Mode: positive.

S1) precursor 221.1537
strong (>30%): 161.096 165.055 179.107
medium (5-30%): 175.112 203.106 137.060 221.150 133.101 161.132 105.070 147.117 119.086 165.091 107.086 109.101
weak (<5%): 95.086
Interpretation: Ion formula C14H21O2+; adduct and structure open. RT 629 s.
Peak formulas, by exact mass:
  179.107: C11H15O2+ (C3H6 lost)
  175.112: C12H15O+ (C2H6O lost)
  165.091: C10H13O2+ (C4H8 lost)
  161.132: C12H17+ (C2H4O2 lost)
  161.096: C11H13O+ (C3H8O lost)
  147.117: C11H15+ (C3H6O2 lost)
  137.060: C8H9O2+ (C6H12 lost)
  133.101: C10H13+ (C4H8O2 lost)
  119.086: C9H11+
  109.101: C8H13+
  107.086: C8H11+
  105.070: C8H9+
  95.086: C7H11+

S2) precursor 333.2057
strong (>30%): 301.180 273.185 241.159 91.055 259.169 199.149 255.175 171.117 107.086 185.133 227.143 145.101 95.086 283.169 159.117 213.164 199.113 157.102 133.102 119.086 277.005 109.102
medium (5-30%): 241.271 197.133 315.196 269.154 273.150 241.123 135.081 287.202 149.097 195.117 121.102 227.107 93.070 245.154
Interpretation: Not annotated. RT 632 s.

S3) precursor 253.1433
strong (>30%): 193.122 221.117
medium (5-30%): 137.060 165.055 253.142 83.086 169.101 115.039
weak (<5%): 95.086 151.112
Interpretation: Ion C14H21O4+, likely [M+H]+ of C14H20O4; structure open. RT 632 s.
Peak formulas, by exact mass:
  253.142: C14H21O4+ (precursor)
  221.117: C13H17O3+ (CH4O lost)
  193.122: C12H17O2+ (C2H4O2 lost)
  169.101: C13H13+ (CH8O4 lost)
  165.055: C9H9O3+ (C5H12O lost)
  151.112: C10H15O+
  137.060: C8H9O2+
  115.039: C5H7O3+
  95.086: C7H11+
  83.086: C6H11+
Ranked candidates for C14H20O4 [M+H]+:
  0.09 COC(=O)CCC(=O)C1=C(C)C(=O)CCC1(C)C (in silico)
  0.07 COC(=O)C1(C)CC2C(=O)CC1(C)C(=O)C2(C)C
  0.84 other

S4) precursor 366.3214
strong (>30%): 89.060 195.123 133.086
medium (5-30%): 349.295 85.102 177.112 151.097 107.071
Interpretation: Ion C19H44NO5+, likely [M+NH4]+ of C19H40O5; structure open. RT 637 s.
Peak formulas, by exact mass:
  349.295: C19H41O5+ (NH3 lost)
  195.123: C8H19O5+
  151.097: C6H15O4+
  107.071: C4H11O3+
  85.102: C6H13+
Ranked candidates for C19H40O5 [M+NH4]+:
  0.49 2-[2-[2-(2-undecoxyethoxy)ethoxy]ethoxy]ethanol, CCCCCCCCCCCOCCOCCOCCOCCO
  0.51 other

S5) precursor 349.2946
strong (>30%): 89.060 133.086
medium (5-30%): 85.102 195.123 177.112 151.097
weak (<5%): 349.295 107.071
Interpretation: Ion formula C19H41O5+; adduct and structure open. RT 638 s.
Peak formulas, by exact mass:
  349.295: C19H41O5+ (precursor)
  195.123: C8H19O5+
  151.097: C6H15O4+
  107.071: C4H11O3+
  85.102: C6H13+

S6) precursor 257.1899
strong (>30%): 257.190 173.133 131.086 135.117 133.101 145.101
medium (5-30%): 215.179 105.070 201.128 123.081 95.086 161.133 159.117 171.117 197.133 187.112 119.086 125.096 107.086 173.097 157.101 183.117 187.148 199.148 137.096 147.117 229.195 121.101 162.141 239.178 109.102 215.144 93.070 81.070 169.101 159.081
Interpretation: Ion formula C18H25O+; adduct and structure open. RT 641 s.
Peak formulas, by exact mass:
  257.190: C18H25O+ (precursor)
  229.195: C17H25+ (CO lost)
  215.179: C16H23+ (C2H2O lost)
  215.144: C15H19O+ (C3H6 lost)
  201.128: C14H17O+ (C4H8 lost)
  199.148: C15H19+ (C3H6O lost)
  197.133: C15H17+ (C3H8O lost)
  187.148: C14H19+ (C4H6O lost)
  187.112: C13H15O+ (C5H10 lost)
  183.117: C14H15+ (C4H10O lost)
  173.133: C13H17+ (C5H8O lost)
  173.097: C12H13O+ (C6H12 lost)
  171.117: C13H15+ (C5H10O lost)
  169.101: C13H13+ (C5H12O lost)
  161.133: C12H17+ (C6H8O lost)
  159.117: C12H15+ (C6H10O lost)
  159.081: C11H11O+ (C7H14 lost)
  157.101: C12H13+
  147.117: C11H15+
  145.101: C11H13+
  137.096: C9H13O+
  135.117: C10H15+
  133.101: C10H13+
  131.086: C10H11+
  125.096: C8H13O+
  123.081: C8H11O+
  121.101: C9H13+
  119.086: C9H11+
  109.102: C8H13+
  107.086: C8H11+
  105.070: C8H9+
  95.086: C7H11+
  93.070: C7H9+
  81.070: C6H9+

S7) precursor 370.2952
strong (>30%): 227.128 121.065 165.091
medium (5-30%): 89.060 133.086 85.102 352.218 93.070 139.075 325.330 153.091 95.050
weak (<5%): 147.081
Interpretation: Ion C21H40NO4+, likely [M+NH4]+ of C21H36O4; structure open. RT 643 s.
Peak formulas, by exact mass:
  227.128: C12H19O4+
  165.091: C10H13O2+
  153.091: C9H13O2+
  147.081: C10H11O+
  139.075: C8H11O2+
  121.065: C8H9O+
  95.050: C6H7O+
  93.070: C7H9+
  85.102: C6H13+
Ranked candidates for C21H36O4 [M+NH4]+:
  0.29 CCCCCCC(C)(C)c1ccc(OCCOCCOCCO)cc1
  0.71 other

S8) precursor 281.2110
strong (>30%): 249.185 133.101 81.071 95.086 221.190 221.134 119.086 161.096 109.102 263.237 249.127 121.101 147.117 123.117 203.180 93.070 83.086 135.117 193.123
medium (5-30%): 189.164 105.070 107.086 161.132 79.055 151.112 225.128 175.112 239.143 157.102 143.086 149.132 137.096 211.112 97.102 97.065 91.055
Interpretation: Ion formula C17H29O3+; adduct and structure open. RT 644 s.
Peak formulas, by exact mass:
  249.185: C16H25O2+ (CH4O lost)
  221.190: C15H25O+ (C2H4O2 lost)
  203.180: C15H23+ (C2H6O3 lost)
  193.123: C12H17O2+ (C5H12O lost)
  189.164: C14H21+ (C3H8O3 lost)
  161.132: C12H17+
  151.112: C10H15O+
  149.132: C11H17+
  147.117: C11H15+
  143.086: C11H11+
  137.096: C9H13O+
  135.117: C10H15+
  133.101: C10H13+
  123.117: C9H15+
  121.101: C9H13+
  119.086: C9H11+
  109.102: C8H13+
  107.086: C8H11+
  105.070: C8H9+
  97.102: C7H13+
  97.065: C6H9O+
  95.086: C7H11+
  93.070: C7H9+
  91.055: C7H7+
  83.086: C6H11+
  81.071: C6H9+
  79.055: C6H7+

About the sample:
Source given for the study: environmental samples
Instrument: Q Exactive
Preparation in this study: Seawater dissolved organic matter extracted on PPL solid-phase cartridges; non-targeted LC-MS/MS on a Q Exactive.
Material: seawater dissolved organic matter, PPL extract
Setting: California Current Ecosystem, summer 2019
Extract: PPL solid-phase extraction
Dataset: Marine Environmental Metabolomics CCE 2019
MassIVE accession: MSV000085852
